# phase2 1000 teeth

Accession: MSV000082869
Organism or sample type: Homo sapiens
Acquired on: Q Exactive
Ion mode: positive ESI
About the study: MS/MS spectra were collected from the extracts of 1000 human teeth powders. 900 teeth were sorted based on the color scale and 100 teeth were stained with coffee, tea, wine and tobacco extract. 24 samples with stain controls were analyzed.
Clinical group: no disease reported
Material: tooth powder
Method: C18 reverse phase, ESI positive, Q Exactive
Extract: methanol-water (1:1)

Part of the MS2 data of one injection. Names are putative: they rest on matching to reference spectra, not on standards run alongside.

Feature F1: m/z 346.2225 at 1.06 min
(102.0913, 100) C5H12NO+
(346.2224, 62) C17H32NO6+ precursor
(123.1167, 21) C9H15+
(81.0700, 6) C6H9+
(145.0494, 5) C6H9O4+
(84.0808, 4) C5H10N+
(146.1175, 4) C7H16NO2+
(128.1069, 4)
(184.1696, 2)
The ion is C17H32NO6+.

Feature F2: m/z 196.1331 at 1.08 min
(196.1330, 100) C11H18NO2+ precursor
(178.1225, 28) C11H16NO+ (H2O lost)
(134.0963, 22) C9H12N+ (C2H6O2 lost)
(151.0991, 16) C9H13NO+•
(133.0885, 14)
(120.0806, 11) C8H10N+ (C3H8O2 lost)
(160.1120, 7) C11H14N+ (2 H2O lost)
(152.1069, 6) C9H14NO+ (C2H4O lost)
(132.0806, 3) C9H10N+ (C2H8O2 lost)
(119.0728, 1)
(145.0883, 1)
(118.0650, 1) C8H8N+ (C3H10O2 lost)
(108.0806, 1) C7H10N+ (C4H8O2 lost)
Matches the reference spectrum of 2,2'-[(4-Methylphenyl)imino]diethanol. Formula C11H17NO2, ion [M+H]+, structure Cc1ccc(N(CCO)CCO)cc1.

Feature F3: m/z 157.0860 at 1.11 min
(111.0804, 100) C7H11O+ (CH2O2 lost)
(157.0860, 90) C8H13O3+ precursor
(139.0753, 21) C8H11O2+ (H2O lost)
(113.0596, 20) C6H9O2+ (C2H4O lost)
(99.0440, 18) C5H7O2+ (C3H6O lost)
(97.0648, 13) C6H9O+ (C2H4O2 lost)
(129.0910, 9) C7H13O2+ (CO lost)
(93.0698, 5) C7H9+ (CH2O2 + H2O lost)
(83.0857, 3)
(112.0756, 3)
(129.1020, 3)
(83.0493, 2)
(86.0964, 2)
The ion is C8H13O3+.

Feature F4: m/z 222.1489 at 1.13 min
(91.0542, 100) C7H7+ (C6H13NO2 lost)
(222.1488, 33) C13H20NO2+ precursor
(130.0862, 24) C6H12NO2+ (C7H8 lost)
(99.0440, 7) C5H7O2+ (C8H13N lost)
(143.0702, 2)
The ion is C13H20NO2+.

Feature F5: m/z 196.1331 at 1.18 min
(196.1329, 100) C11H18NO2+ precursor
(178.1225, 28) C11H16NO+ (H2O lost)
(134.0962, 21) C9H12N+ (C2H6O2 lost)
(151.0990, 15) C9H13NO+•
(133.0884, 13)
(120.0806, 11) C8H10N+ (C3H8O2 lost)
(160.1120, 7) C11H14N+ (2 H2O lost)
(152.1069, 6) C9H14NO+ (C2H4O lost)
(132.0806, 3) C9H10N+ (C2H8O2 lost)
(119.0728, 1)
(105.0698, 1) C8H9+ (C3H9NO2 lost)
(145.0883, 1)
(118.0649, 1) C8H8N+ (C3H10O2 lost)
Putatively 2,2'-[(4-Methylphenyl)imino]diethanol (C11H17NO2, [M+H]+): c1(C)ccc(N(CCO)CCO)cc1

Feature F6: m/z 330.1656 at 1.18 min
(106.0498, 100) C3H8NO3+
(197.1283, 63) C10H17N2O2+ (C4H7NO4 lost)
(86.0965, 52) C5H12N+
(84.0444, 19) C4H6NO+
(225.1234, 12) C11H17N2O3+ (C3H7NO3 lost)
(312.1541, 11) C14H22N3O5+ (H2O lost)
(88.0393, 10) C3H6NO2+
(129.0657, 7) C5H9N2O2+
(141.0657, 7) C6H9N2O2+ (C8H15NO4 lost)
(201.1235, 3)
The ion is C14H24N3O6+. Class: Carboxylic acids and derivatives.
Structure candidates, most likely first: Glu-Leu-Ser, CC(C)CC(NC(=O)C(N)CCC(=O)O)C(=O)NC(CO)C(=O)O as [M+H-H2O]+ (12%); CC(C)CC(NC(=O)C1CCC(=O)N1)C(=O)NC(CO)C(=O)O as [M+H]+ (in silico) (7%); Glu-Ile-Ser, CCC(C)C(NC(=O)C(N)CCC(=O)O)C(=O)NC(CO)C(=O)O as [M+H-H2O]+ (4%); something else (77%)

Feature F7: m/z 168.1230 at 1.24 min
(89.0597, 100) C4H9O2+ (C2H9NO2 lost)
(151.0965, 55) C6H15O4+ (NH3 lost)
(125.0960, 45)
(98.0600, 16)
(133.0858, 13) C6H13O3+ (H2O + NH3 lost)
(123.1167, 10)
(151.1112, 8)
(109.1011, 7)
(107.0702, 6) C4H11O3+ (C2H7NO lost)
(107.0854, 4)
(84.9597, 3)
(112.1120, 3)
(123.0804, 3)
(150.1277, 2)
Ion C6H18NO4+, likely [M+NH4]+ of C6H14O4; structure open. Class: Organooxygen compounds.
Structure candidates for C6H14O4 [M+NH4]+, most likely first: Triethylene glycol, OCCOCCOCCO (40%); something else (60%)

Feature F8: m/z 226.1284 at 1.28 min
(103.0389, 100) C4H7O3+ (C4H13NO3 lost)
(89.0597, 17) C4H9O2+ (C4H11NO4 lost)
(133.0858, 16) C6H13O3+ (C2H7NO3 lost)
(209.1019, 6) C8H17O6+ (NH3 lost)
(103.0751, 4) C5H11O2+ (C3H9NO4 lost)
(209.1379, 3)
(86.0965, 3)
(87.0997, 2)
The ion is C8H20NO6+.

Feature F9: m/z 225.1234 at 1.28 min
(86.0965, 100) C5H12N+ (C6H5NO3 lost)
(84.0445, 58) C4H6NO+ (C7H11NO2 lost)
(197.1283, 44) C10H17N2O2+ (CO lost)
(129.0658, 10) C5H9N2O2+ (C6H8O lost)
(141.0657, 9) C6H9N2O2+ (C5H8O lost)
(225.1235, 7) C11H17N2O3+ precursor
(113.0709, 2)
(152.1069, 2)
The ion is C11H17N2O3+. Class: Carboxylic acids and derivatives.

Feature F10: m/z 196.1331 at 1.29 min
(196.1331, 100) C11H18NO2+ precursor
(178.1226, 28) C11H16NO+ (H2O lost)
(134.0963, 21) C9H12N+ (C2H6O2 lost)
(151.0991, 15) C9H13NO+•
(133.0885, 13)
(120.0807, 10) C8H10N+ (C3H8O2 lost)
(160.1120, 7) C11H14N+ (2 H2O lost)
(152.1070, 6) C9H14NO+ (C2H4O lost)
(108.0807, 3) C7H10N+ (C4H8O2 lost)
(132.0806, 2) C9H10N+ (C2H8O2 lost)
(119.0729, 1)
(145.0884, 1)
(105.0698, 1) C8H9+ (C3H9NO2 lost)
(118.0649, 1) C8H8N+ (C3H10O2 lost)
Level 2: 2,2'-[(4-Methylphenyl)imino]diethanol | C11H17NO2 | [M+H]+ | Cc1ccc(N(CCO)CCO)cc1

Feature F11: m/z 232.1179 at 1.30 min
(169.0859, 100) C9H13O3+ (CH5NO2 lost)
(141.0909, 43) C8H13O2+ (C2H5NO3 lost)
(215.0915, 35) C10H15O5+ (NH3 lost)
(123.0803, 9) C8H11O+ (C2H7NO4 lost)
(99.0804, 3)
(109.0648, 2)
(111.0440, 2)
The ion is C10H18NO5+.

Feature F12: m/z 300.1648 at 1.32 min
(89.0234, 100) C3H5O3+
(89.0597, 96) C4H9O2+
(133.0859, 84) C6H13O3+ (C5H13NO5 lost)
(283.1385, 30) C11H23O8+ (NH3 lost)
(151.0965, 12) C6H15O4+ (C5H11NO4 lost)
(177.0759, 7)
(107.0702, 4) C4H11O3+ (C7H15NO5 lost)
Best ion formula, uncertain: C11H26NO8+.
